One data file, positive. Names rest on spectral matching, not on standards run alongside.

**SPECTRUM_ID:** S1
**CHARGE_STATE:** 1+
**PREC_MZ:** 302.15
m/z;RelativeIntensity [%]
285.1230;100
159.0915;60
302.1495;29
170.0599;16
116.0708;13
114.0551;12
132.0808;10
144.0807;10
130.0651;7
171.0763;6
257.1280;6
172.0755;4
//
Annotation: Putatively trp-pro (C16H19N3O3, [M+H]+): NC(Cc1c[nH]c2ccccc12)C(=O)N1CCCC1C(=O)O. Belongs to Organic acids and derivatives / Carboxylic acids and derivatives. Retention 3.0 min.
Fragment ions: 302.1495 C16H20N3O3+ (precursor); 285.1230 C16H17N2O3+; 257.1280 C15H17N2O2+; 170.0599 C11H8NO+; 159.0915 C10H11N2+ tryptophan immonium; 144.0807 C10H10N+; 132.0808 C9H10N+ (piece *Cc1c[nH]c2ccccc12)

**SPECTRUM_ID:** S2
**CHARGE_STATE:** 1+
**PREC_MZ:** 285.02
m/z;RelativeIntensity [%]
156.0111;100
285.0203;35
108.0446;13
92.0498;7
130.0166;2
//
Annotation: Putatively Sulfachloropyridazine (C10H9ClN4O2S, [M+H]+): Nc1ccc(S(=O)(=O)Nc2ccc(Cl)nn2)cc1. Compound class: Benzenoids / Benzene and substituted derivatives. Retention 3.4 min.
Fragment ions: 285.0203 C10H10ClN4O2S+ (precursor); 156.0111 C6H6NO2S+ (piece *S(=O)(=O)c1ccc(N)cc1); 130.0166 C4H5ClN3+ (piece *Nc1ccc(Cl)nn1); 108.0446 C6H6NO+; 92.0498 C6H6N+ (piece *c1ccc(N)cc1)

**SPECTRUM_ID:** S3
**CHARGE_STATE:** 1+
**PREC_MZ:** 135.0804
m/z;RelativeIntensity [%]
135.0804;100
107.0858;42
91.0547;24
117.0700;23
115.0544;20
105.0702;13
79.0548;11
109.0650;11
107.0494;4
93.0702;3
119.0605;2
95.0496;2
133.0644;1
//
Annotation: Formula C9H10O, ion [M+H]+. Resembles Cinnamic alcohol (OCC=Cc1ccccc1) but not peak for peak; possibly an isomer. Class: Phenylpropanoids and polyketides > Cinnamyl alcohols. Retention 3.9 min.
Fragment ions: 135.0804 C9H11O+ (precursor); 117.0700 C9H9+; 109.0650 C7H9O+; 107.0858 C8H11+; 107.0494 C7H7O+; 105.0702 C8H9+; 93.0702 C7H9+; 91.0547 C7H7+; 79.0548 C6H7+

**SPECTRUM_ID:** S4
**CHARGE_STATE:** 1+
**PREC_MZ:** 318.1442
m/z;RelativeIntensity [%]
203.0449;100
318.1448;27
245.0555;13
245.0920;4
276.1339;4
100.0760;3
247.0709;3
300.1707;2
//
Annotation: No confident match or formula. Retention 4.0 min.

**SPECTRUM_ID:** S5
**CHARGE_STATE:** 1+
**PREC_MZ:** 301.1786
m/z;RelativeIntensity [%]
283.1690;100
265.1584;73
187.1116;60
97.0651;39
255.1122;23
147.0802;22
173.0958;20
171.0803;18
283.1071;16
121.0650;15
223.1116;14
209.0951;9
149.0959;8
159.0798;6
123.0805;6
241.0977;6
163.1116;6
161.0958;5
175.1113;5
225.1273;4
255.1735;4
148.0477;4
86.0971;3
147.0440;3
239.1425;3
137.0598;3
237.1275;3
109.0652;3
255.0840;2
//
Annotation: Tentative: Androst-4-ene-3, 6, 17-trione (C19H24O3, [M+H]+), C1(=O)CCC2C3CC(=O)C4=CC(=O)CCC4(C)C3CCC12C, or a close isomer. Compound class: Lipids and lipid-like molecules / Steroids and steroid derivatives. Retention 4.1 min.
Fragment ions: 283.1690 C19H23O2+; 265.1584 C19H21O+; 255.1735 C18H23O+; 225.1273 C16H17O+; 187.1116 C13H15O+; 173.0958 C12H13O+; 149.0959 C10H13O+; 147.0802 C10H11O+; 121.0650 C8H9O+; 97.0651 C6H9O+

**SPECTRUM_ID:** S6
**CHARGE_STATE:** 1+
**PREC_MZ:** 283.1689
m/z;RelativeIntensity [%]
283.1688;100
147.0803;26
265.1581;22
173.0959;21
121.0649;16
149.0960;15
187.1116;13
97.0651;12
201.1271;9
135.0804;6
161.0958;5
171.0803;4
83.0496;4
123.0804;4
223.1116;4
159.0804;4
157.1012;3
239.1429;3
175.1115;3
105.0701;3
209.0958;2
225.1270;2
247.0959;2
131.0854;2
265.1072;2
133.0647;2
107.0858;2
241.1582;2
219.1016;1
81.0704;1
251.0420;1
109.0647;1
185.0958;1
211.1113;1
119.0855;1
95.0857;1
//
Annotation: C19H22O2, [M+H]+: Androsta-1, 4, 6-triene-3, 17-dione or an isomer (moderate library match). CC12C=CC(=O)C=C1C=CC1C2CCC2(C)C(=O)CCC12. Belongs to Lipids and lipid-like molecules / Steroids and steroid derivatives. Retention 4.3 min.
Fragment ions: 283.1688 C19H23O2+ (precursor); 265.1581 C19H21O+; 241.1582 C17H21O+; 239.1429 C17H19O+; 225.1270 C16H17O+; 223.1116 C16H15O+; 211.1113 C15H15O+; 209.0958 C15H13O+; 187.1116 C13H15O+; 185.0958 C13H13O+; 175.1115 C12H15O+; 173.0959 C12H13O+; 171.0803 C12H11O+; 159.0804 C11H11O+; 157.1012 C12H13+; 149.0960 C10H13O+; 147.0803 C10H11O+; 135.0804 C9H11O+; 131.0854 C10H11+; 123.0804 C8H11O+; 121.0649 C8H9O+; 119.0855 C9H11+; 109.0647 C7H9O+; 107.0858 C8H11+; 105.0701 C8H9+; 97.0651 C6H9O+; 95.0857 C7H11+; 81.0704 C6H9+

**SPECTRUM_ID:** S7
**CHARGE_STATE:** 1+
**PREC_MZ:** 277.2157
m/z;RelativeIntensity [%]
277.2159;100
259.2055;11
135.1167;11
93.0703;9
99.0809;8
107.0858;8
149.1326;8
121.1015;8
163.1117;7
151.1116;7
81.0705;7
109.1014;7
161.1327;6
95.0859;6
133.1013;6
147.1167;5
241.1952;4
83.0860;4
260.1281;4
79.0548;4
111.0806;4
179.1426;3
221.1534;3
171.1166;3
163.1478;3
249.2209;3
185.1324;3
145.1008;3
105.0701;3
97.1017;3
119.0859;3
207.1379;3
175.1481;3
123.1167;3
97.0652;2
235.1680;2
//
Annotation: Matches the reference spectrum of FA 18:4: C18H28O2, ion [M+H]+. Belongs to fatty acid. Retention 4.7 min.
Fragment ions: 277.2159 C18H29O2+ (precursor); 259.2055 C18H27O+; 241.1952 C18H25+; 221.1534 C14H21O2+; 207.1379 C13H19O2+; 179.1426 C12H19O+; 175.1481 C13H19+; 163.1478 C12H19+; 163.1117 C11H15O+; 161.1327 C12H17+; 151.1116 C10H15O+; 149.1326 C11H17+; 147.1167 C11H15+; 145.1008 C11H13+; 135.1167 C10H15+; 133.1013 C10H13+; 123.1167 C9H15+; 121.1015 C9H13+; 119.0859 C9H11+; 111.0806 C7H11O+; 109.1014 C8H13+; 107.0858 C8H11+; 105.0701 C8H9+; 99.0809 C6H11O+; 95.0859 C7H11+; 93.0703 C7H9+; 83.0860 C6H11+; 81.0705 C6H9+; 79.0548 C6H7+

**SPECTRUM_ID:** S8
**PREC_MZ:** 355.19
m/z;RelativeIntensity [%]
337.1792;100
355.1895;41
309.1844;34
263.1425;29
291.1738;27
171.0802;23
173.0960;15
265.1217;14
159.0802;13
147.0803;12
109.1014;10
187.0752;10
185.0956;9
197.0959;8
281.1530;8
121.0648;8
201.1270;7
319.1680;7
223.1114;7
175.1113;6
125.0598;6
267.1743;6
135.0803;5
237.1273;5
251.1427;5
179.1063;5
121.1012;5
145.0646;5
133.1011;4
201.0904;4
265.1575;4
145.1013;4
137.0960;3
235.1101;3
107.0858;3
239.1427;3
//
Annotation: Not annotated. Retention 4.8 min.

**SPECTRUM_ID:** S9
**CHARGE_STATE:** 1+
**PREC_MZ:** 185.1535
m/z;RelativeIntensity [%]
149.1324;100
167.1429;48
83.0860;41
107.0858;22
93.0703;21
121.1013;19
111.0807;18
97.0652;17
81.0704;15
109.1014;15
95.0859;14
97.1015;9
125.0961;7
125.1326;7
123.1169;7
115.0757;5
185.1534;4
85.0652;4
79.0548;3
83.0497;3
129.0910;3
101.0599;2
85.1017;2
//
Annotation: Neutral formula C11H20O2 ([M+H]+); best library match delta-Undecalactone, SMILES CCCCCCC1CCCC(=O)O1. The isomer gamma-Undecalactone (CCCCCCCC1CCC(=O)O1) fits about as well. Compound class: Lactones. Retention 4.8 min.
Fragment ions: 185.1534 C11H21O2+ (precursor); 167.1429 C11H19O+; 149.1324 C11H17+; 125.0961 C8H13O+; 123.1169 C9H15+; 121.1013 C9H13+; 111.0807 C7H11O+; 109.1014 C8H13+; 107.0858 C8H11+; 97.0652 C6H9O+; 95.0859 C7H11+; 93.0703 C7H9+; 83.0860 C6H11+; 81.0704 C6H9+

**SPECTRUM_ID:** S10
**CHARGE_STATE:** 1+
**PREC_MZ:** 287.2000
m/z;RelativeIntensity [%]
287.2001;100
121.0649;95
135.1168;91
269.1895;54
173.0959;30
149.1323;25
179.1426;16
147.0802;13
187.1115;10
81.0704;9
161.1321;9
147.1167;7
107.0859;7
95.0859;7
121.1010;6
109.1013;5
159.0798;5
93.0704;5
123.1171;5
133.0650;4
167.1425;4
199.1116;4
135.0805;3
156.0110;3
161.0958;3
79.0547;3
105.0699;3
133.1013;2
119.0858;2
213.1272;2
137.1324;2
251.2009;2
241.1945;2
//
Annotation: C19H26O2, seen as [M+H]+. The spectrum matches Boldenone, CC12C=CC(=O)C=C1CCC1C2CCC2(C)C(O)CCC12 (MSI level 2). Belongs to Lipids and lipid-like molecules / Steroids and steroid derivatives. Retention 5.0 min.
Fragment ions: 287.2001 C19H27O2+ (precursor); 269.1895 C19H25O+; 213.1272 C15H17O+; 199.1116 C14H15O+; 187.1115 C13H15O+; 179.1426 C12H19O+; 173.0959 C12H13O+; 161.1321 C12H17+; 159.0798 C11H11O+; 149.1323 C11H17+; 147.0802 C10H11O+; 137.1324 C10H17+; 135.1168 C10H15+; 133.0650 C9H9O+; 123.1171 C9H15+; 121.0649 C8H9O+; 119.0858 C9H11+; 109.1013 C8H13+; 107.0859 C8H11+; 105.0699 C8H9+; 95.0859 C7H11+; 93.0704 C7H9+; 81.0704 C6H9+; 79.0547 C6H7+

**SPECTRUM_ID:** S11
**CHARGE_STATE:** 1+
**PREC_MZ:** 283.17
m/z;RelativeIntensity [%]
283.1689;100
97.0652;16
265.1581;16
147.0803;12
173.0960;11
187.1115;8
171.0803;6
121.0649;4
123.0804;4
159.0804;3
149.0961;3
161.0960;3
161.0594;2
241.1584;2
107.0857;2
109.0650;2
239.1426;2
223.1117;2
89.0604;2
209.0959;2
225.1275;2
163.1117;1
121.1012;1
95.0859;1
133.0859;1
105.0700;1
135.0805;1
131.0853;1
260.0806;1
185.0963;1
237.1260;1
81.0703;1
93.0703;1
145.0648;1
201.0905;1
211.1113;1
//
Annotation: [M+H]+, C19H22O2, CC12C=CC(=O)C=C1C=CC1C2CCC2(C)C(=O)CCC12, Androsta-1, 4, 6-triene-3, 17-dione [level 2]. (Lipids and lipid-like molecules / Steroids and steroid derivatives). Retention 5.1 min.
Fragment ions: 283.1689 C19H23O2+ (precursor); 265.1581 C19H21O+; 241.1584 C17H21O+; 239.1426 C17H19O+; 225.1275 C16H17O+; 223.1117 C16H15O+; 211.1113 C15H15O+; 209.0959 C15H13O+; 187.1115 C13H15O+; 185.0963 C13H13O+; 173.0960 C12H13O+; 171.0803 C12H11O+; 163.1117 C11H15O+; 161.0594 C10H9O2+; 159.0804 C11H11O+; 149.0961 C10H13O+; 147.0803 C10H11O+; 135.0805 C9H11O+; 131.0853 C10H11+; 123.0804 C8H11O+; 121.0649 C8H9O+; 109.0650 C7H9O+; 107.0857 C8H11+; 105.0700 C8H9+; 97.0652 C6H9O+; 95.0859 C7H11+; 93.0703 C7H9+; 81.0703 C6H9+

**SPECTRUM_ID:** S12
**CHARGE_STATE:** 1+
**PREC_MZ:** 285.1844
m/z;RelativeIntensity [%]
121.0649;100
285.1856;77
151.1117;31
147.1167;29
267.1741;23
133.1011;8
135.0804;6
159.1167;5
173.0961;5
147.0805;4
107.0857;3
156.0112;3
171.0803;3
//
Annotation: [M+H]+ of Androsta-1,4-Dien-3,17-Dione (C19H24O2); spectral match. CC12C=CC(=O)C=C1CCC1C2CCC2(C)C(=O)CCC12 Isomers are not excluded. Compound class: Steroids and steroid derivatives. Retention 5.4 min.
Fragment ions: 285.1856 C19H25O2+ (precursor); 267.1741 C19H23O+; 173.0961 C12H13O+; 171.0803 C12H11O+; 159.1167 C12H15+; 151.1117 C10H15O+; 147.1167 C11H15+; 147.0805 C10H11O+; 135.0804 C9H11O+; 133.1011 C10H13+; 121.0649 C8H9O+; 107.0857 C8H11+

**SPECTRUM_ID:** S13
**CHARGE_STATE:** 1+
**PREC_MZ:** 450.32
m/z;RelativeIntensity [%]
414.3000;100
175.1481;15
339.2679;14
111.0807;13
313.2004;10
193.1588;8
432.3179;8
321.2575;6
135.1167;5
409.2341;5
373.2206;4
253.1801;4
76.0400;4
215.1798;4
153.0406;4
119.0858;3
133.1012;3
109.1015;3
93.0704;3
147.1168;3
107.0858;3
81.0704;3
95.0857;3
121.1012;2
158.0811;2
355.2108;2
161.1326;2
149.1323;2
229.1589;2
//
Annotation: Formula C26H43NO5, ion [M+H]+. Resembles glycodeoxycholic acid (CC(CCC(=O)NCC(=O)O)C1CCC2C3CCC4CC(O)CCC4(C)C3CC(O)C12C) but not peak for peak; possibly an isomer. The isomer Glycoursodeoxycholic acid (CC(CCC(=O)NCC(=O)O)C1CCC2C3C(O)CC4CC(O)CCC4(C)C3CCC12C) fits about as well. Belongs to Lipids and lipid-like molecules > Steroids and steroid derivatives. Retention 5.5 min.
Fragment ions: 414.3000 C26H40NO3+; 339.2679 C24H35O+; 321.2575 C24H33+; 229.1589 C16H21O+; 215.1798 C16H23+; 175.1481 C13H19+; 161.1326 C12H17+; 158.0811 C7H12NO3+; 149.1323 C11H17+; 147.1168 C11H15+; 135.1167 C10H15+; 133.1012 C10H13+; 121.1012 C9H13+; 119.0858 C9H11+; 109.1015 C8H13+; 107.0858 C8H11+; 95.0857 C7H11+; 93.0704 C7H9+; 81.0704 C6H9+; 76.0400 C2H6NO2+

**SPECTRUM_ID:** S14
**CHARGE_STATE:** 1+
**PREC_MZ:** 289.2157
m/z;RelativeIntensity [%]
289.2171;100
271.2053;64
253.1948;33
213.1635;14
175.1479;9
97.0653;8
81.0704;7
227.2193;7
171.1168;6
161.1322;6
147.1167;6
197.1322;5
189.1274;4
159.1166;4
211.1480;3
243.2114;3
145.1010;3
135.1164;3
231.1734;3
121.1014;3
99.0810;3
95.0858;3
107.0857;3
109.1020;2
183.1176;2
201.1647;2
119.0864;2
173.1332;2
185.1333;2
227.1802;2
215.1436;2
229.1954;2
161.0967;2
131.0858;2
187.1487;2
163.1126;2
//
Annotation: androstanedione, C19H28O2, [M+H]+, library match (level 2). SMILES CC12CCC3C(CCC4CC(=O)CCC43C)C1CCC2=O. Compound class: Steroids and steroid derivatives. Retention 6.0 min.
Fragment ions: 289.2171 C19H29O2+ (precursor); 271.2053 C19H27O+; 253.1948 C19H25+; 243.2114 C18H27+; 229.1954 C17H25+; 227.1802 C17H23+; 215.1436 C15H19O+; 213.1635 C16H21+; 211.1480 C16H19+; 201.1647 C15H21+; 189.1274 C13H17O+; 187.1487 C14H19+; 185.1333 C14H17+; 175.1479 C13H19+; 173.1332 C13H17+; 171.1168 C13H15+; 163.1126 C11H15O+; 161.1322 C12H17+; 161.0967 C11H13O+; 159.1166 C12H15+; 147.1167 C11H15+; 145.1010 C11H13+; 135.1164 C10H15+; 131.0858 C10H11+; 121.1014 C9H13+; 119.0864 C9H11+; 109.1020 C8H13+; 107.0857 C8H11+; 99.0810 C6H11O+; 97.0653 C6H9O+; 95.0858 C7H11+; 81.0704 C6H9+

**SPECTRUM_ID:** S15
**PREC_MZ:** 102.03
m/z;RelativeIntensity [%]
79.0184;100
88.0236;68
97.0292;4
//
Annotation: No confident match or formula. Retention 6.1 min.

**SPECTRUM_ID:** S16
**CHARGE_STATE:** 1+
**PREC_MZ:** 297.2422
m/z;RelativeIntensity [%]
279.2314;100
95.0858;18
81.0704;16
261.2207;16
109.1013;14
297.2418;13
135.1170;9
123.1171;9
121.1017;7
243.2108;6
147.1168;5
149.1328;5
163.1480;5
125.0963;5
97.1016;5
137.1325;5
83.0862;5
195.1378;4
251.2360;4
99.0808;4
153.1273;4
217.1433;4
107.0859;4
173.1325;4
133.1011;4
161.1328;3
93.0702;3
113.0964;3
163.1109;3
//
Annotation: [M+H]+ of FA 18:2;O, C18H32O3; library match, given at the level the spectrum supports. Belongs to fatty acid. Retention 6.2 min.
Fragment ions: 297.2418 C18H33O3+ (precursor); 279.2314 C18H31O2+; 261.2207 C18H29O+; 243.2108 C18H27+; 195.1378 C12H19O2+; 163.1480 C12H19+; 161.1328 C12H17+; 153.1273 C10H17O+; 149.1328 C11H17+; 147.1168 C11H15+; 137.1325 C10H17+; 135.1170 C10H15+; 133.1011 C10H13+; 125.0963 C8H13O+; 123.1171 C9H15+; 121.1017 C9H13+; 113.0964 C7H13O+; 109.1013 C8H13+; 107.0859 C8H11+; 99.0808 C6H11O+; 97.1016 C7H13+; 95.0858 C7H11+; 93.0702 C7H9+; 83.0862 C6H11+; 81.0704 C6H9+

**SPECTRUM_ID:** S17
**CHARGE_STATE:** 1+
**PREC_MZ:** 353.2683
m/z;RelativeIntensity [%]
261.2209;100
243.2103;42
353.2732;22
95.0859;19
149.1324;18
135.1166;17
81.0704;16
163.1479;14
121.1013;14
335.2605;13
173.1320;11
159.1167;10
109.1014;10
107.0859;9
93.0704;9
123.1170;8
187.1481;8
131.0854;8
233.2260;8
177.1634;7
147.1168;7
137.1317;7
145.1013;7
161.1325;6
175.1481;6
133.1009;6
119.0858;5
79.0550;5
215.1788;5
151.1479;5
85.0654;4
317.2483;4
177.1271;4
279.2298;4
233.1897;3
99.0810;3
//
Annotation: [M+H]+ of MG 18:3, C21H36O4; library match, given at the level the spectrum supports. Double-bond position and branching are not determined. (monoacylglycerol). Retention 6.2 min.
Fragment ions: 261.2209 C18H29O+; 243.2103 C18H27+; 233.2260 C17H29+; 187.1481 C14H19+; 177.1634 C13H21+; 175.1481 C13H19+; 173.1320 C13H17+; 163.1479 C12H19+; 161.1325 C12H17+; 159.1167 C12H15+; 151.1479 C11H19+; 149.1324 C11H17+; 147.1168 C11H15+; 145.1013 C11H13+; 137.1317 C10H17+; 135.1166 C10H15+; 133.1009 C10H13+; 131.0854 C10H11+; 123.1170 C9H15+; 121.1013 C9H13+; 119.0858 C9H11+; 109.1014 C8H13+; 107.0859 C8H11+; 95.0859 C7H11+; 93.0704 C7H9+; 81.0704 C6H9+; 79.0550 C6H7+

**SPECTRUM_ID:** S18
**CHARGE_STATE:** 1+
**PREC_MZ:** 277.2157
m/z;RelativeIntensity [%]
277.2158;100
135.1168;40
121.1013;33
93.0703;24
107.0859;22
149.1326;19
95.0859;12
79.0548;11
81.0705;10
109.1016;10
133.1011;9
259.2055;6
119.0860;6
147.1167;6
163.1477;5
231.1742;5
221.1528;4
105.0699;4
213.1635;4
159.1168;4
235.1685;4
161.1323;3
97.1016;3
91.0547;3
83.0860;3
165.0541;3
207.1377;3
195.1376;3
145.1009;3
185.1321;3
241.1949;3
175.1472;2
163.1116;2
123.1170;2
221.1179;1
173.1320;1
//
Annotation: C18H30O3, seen as [M+H-H2O]+: FA 18:3;O. Compound class: fatty acid. Retention 6.3 min.
Fragment ions: 277.2158 C18H29O2+ (precursor); 259.2055 C18H27O+; 241.1949 C18H25+; 235.1685 C15H23O2+; 231.1742 C16H23O+; 221.1528 C14H21O2+; 213.1635 C16H21+; 207.1377 C13H19O2+; 173.1320 C13H17+; 163.1477 C12H19+; 161.1323 C12H17+; 159.1168 C12H15+; 149.1326 C11H17+; 147.1167 C11H15+; 145.1009 C11H13+; 135.1168 C10H15+; 133.1011 C10H13+; 123.1170 C9H15+; 121.1013 C9H13+; 119.0860 C9H11+; 109.1016 C8H13+; 107.0859 C8H11+; 105.0699 C8H9+; 97.1016 C7H13+; 95.0859 C7H11+; 93.0703 C7H9+; 91.0547 C7H7+; 83.0860 C6H11+; 81.0705 C6H9+; 79.0548 C6H7+

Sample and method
Organism or sample type: Homo sapiens
Instrument: Q Exactive
Sample: method: Q Exactive; material: feces
Dataset: AMG SeedGrant
